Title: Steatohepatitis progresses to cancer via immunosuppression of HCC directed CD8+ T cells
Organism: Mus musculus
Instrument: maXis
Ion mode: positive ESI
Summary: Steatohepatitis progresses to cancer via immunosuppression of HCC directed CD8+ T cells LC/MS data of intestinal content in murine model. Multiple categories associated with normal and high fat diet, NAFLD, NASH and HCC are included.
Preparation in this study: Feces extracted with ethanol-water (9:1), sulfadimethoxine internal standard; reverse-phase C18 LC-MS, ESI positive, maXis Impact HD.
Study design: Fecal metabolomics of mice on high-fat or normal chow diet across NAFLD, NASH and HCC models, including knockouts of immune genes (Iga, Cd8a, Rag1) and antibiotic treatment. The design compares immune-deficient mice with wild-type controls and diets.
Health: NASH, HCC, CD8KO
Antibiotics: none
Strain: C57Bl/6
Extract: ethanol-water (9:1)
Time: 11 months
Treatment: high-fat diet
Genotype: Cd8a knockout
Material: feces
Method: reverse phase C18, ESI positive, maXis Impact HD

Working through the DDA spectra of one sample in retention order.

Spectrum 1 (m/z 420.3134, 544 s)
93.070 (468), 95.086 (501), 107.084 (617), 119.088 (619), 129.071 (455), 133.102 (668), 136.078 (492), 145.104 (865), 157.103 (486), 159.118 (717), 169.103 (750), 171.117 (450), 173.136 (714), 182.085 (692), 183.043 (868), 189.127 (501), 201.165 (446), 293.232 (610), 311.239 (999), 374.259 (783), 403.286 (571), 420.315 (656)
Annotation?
The ion is C25H42NO4+.
Peak assignments: m/z 420.315 C25H42NO4+ precursor | m/z 403.286 C25H39O4+ loss of NH3 | m/z 311.239 C22H31O+ | m/z 201.165 C15H21+ | m/z 189.127 C13H17O+ | m/z 171.117 C13H15+ | m/z 169.103 C13H13+ | m/z 159.118 C12H15+ | m/z 157.103 C12H13+ | m/z 133.102 C10H13+ | m/z 129.071 C10H9+ | m/z 95.086 C7H11+ | m/z 93.070 C7H9+

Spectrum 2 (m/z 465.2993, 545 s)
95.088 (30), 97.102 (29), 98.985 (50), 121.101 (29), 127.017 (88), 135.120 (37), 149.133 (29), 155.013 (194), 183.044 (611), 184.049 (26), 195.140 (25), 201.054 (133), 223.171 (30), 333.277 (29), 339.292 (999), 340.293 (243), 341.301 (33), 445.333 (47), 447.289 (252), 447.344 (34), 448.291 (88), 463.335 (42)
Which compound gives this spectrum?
Ion C23H46O7P+, likely [M+H]+ of C23H45O7P; structure open. Likely class: Glycerophospholipids.
Structure candidates for C23H45O7P [M+H]+, most likely first: 48% CCCCCCCCC=CCCCCCCCC(=O)OCC(O)COP(=O)(O)OCC | 19% CCCCCCCCC=CCCCCCCCC(=O)OCC(O)COP(=O)(OC)OC | 33% something else
Peak assignments: m/z 447.289 C23H44O6P+ loss of H2O | m/z 339.292 C21H39O3+ | m/z 201.054 C5H14O6P+ | m/z 98.985 H4O4P+

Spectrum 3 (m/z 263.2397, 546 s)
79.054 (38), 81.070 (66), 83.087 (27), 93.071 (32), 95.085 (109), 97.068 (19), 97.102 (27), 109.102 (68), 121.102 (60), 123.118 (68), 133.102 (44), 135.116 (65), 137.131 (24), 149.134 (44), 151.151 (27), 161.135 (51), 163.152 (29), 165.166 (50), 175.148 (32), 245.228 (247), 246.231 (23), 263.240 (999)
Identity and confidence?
The ion is C18H31O+. Likely class: Fatty Acyls. May be an in-source fragment.
Peak assignments: m/z 263.240 C18H31O+ precursor | m/z 245.228 C18H29+ loss of H2O | m/z 175.148 C13H19+ loss of C5H12O | m/z 165.166 C12H21+ loss of C6H10O | m/z 151.151 C11H19+ | m/z 149.134 C11H17+ | m/z 135.116 C10H15+ | m/z 133.102 C10H13+ | m/z 123.118 C9H15+ | m/z 121.102 C9H13+ | m/z 109.102 C8H13+ | m/z 97.102 C7H13+ | m/z 95.085 C7H11+ | m/z 93.071 C7H9+ | m/z 83.087 C6H11+ | m/z 81.070 C6H9+ | m/z 79.054 C6H7+

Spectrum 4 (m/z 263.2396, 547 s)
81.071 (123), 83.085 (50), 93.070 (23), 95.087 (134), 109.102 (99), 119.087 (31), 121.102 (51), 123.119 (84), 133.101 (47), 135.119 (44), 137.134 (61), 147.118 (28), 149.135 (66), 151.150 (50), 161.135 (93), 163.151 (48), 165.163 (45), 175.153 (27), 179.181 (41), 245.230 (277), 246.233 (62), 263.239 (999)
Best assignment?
The ion is C18H31O+. Likely class: Fatty Acyls. May be an in-source fragment.
Peak assignments: m/z 263.239 C18H31O+ precursor | m/z 245.230 C18H29+ loss of H2O | m/z 179.181 C13H23+ loss of C5H8O | m/z 161.135 C12H17+ | m/z 151.150 C11H19+ | m/z 147.118 C11H15+ | m/z 137.134 C10H17+ | m/z 133.101 C10H13+ | m/z 123.119 C9H15+ | m/z 121.102 C9H13+ | m/z 119.087 C9H11+ | m/z 109.102 C8H13+ | m/z 95.087 C7H11+ | m/z 93.070 C7H9+ | m/z 83.085 C6H11+ | m/z 81.071 C6H9+

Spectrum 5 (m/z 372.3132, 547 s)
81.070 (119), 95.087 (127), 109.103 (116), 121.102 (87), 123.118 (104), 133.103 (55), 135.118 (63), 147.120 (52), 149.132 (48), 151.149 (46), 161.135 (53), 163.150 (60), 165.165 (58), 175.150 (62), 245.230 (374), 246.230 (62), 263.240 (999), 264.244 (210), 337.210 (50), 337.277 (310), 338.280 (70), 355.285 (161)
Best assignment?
Level 3: C21H38O4 | [M+NH4]+ | MG 18:2 or isomer.
Peak assignments: m/z 337.277 C21H37O3+ loss of H2O + NH3 | m/z 263.240 C18H31O+ | m/z 245.230 C18H29+ | m/z 175.150 C13H19+ | m/z 165.165 C12H21+ | m/z 163.150 C12H19+ | m/z 151.149 C11H19+ | m/z 149.132 C11H17+ | m/z 135.118 C10H15+ | m/z 133.103 C10H13+ | m/z 123.118 C9H15+ | m/z 121.102 C9H13+ | m/z 109.103 C8H13+ | m/z 95.087 C7H11+ | m/z 81.070 C6H9+

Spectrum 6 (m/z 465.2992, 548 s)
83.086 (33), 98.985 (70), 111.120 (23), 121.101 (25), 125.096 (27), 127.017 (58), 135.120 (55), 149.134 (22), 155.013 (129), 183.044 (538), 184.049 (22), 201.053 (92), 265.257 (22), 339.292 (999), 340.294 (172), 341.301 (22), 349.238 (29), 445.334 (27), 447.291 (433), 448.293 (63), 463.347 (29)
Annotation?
Ion C23H46O7P+, likely [M+H]+ of C23H45O7P; structure open. Likely class: Glycerophospholipids.
Structure candidates for C23H45O7P [M+H]+, most likely first: 48% CCCCCCCCC=CCCCCCCCC(=O)OCC(O)COP(=O)(O)OCC | 19% CCCCCCCCC=CCCCCCCCC(=O)OCC(O)COP(=O)(OC)OC | 33% something else
Peak assignments: m/z 447.291 C23H44O6P+ loss of H2O | m/z 339.292 C21H39O3+ | m/z 201.053 C5H14O6P+ | m/z 127.017 C2H8O4P+ | m/z 98.985 H4O4P+

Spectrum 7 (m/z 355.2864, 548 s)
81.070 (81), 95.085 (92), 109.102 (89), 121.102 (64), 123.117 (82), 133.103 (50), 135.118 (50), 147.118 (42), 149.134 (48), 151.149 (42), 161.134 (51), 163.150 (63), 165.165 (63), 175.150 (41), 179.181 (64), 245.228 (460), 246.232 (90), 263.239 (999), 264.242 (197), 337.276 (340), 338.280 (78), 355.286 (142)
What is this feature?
MG 18:2, C21H38O4, [M+H]+ (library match). (monoacylglycerol) May be an in-source fragment of 5.
Peak assignments: m/z 355.286 C21H39O4+ precursor | m/z 337.276 C21H37O3+ loss of H2O | m/z 263.239 C18H31O+ loss of C3H8O3 | m/z 245.228 C18H29+ | m/z 179.181 C13H23+ | m/z 175.150 C13H19+ | m/z 165.165 C12H21+ | m/z 163.150 C12H19+ | m/z 161.134 C12H17+ | m/z 151.149 C11H19+ | m/z 149.134 C11H17+ | m/z 147.118 C11H15+ | m/z 135.118 C10H15+ | m/z 133.103 C10H13+ | m/z 123.117 C9H15+ | m/z 121.102 C9H13+ | m/z 109.102 C8H13+ | m/z 95.085 C7H11+ | m/z 81.070 C6H9+

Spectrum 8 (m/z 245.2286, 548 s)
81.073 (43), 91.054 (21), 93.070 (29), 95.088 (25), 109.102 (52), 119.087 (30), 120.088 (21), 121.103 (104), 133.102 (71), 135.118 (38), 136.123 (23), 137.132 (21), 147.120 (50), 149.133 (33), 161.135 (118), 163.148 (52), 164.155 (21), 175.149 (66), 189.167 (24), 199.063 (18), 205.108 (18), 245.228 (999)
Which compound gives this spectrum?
The ion is C18H29+. May be an in-source fragment.
Peak assignments: m/z 245.228 C18H29+ precursor | m/z 175.149 C13H19+ loss of C5H10 | m/z 163.148 C12H19+ loss of C6H10 | m/z 161.135 C12H17+ loss of C6H12 | m/z 149.133 C11H17+ loss of C7H12 | m/z 137.132 C10H17+ | m/z 135.118 C10H15+ | m/z 133.102 C10H13+ | m/z 121.103 C9H13+ | m/z 119.087 C9H11+ | m/z 109.102 C8H13+ | m/z 93.070 C7H9+ | m/z 91.054 C7H7+
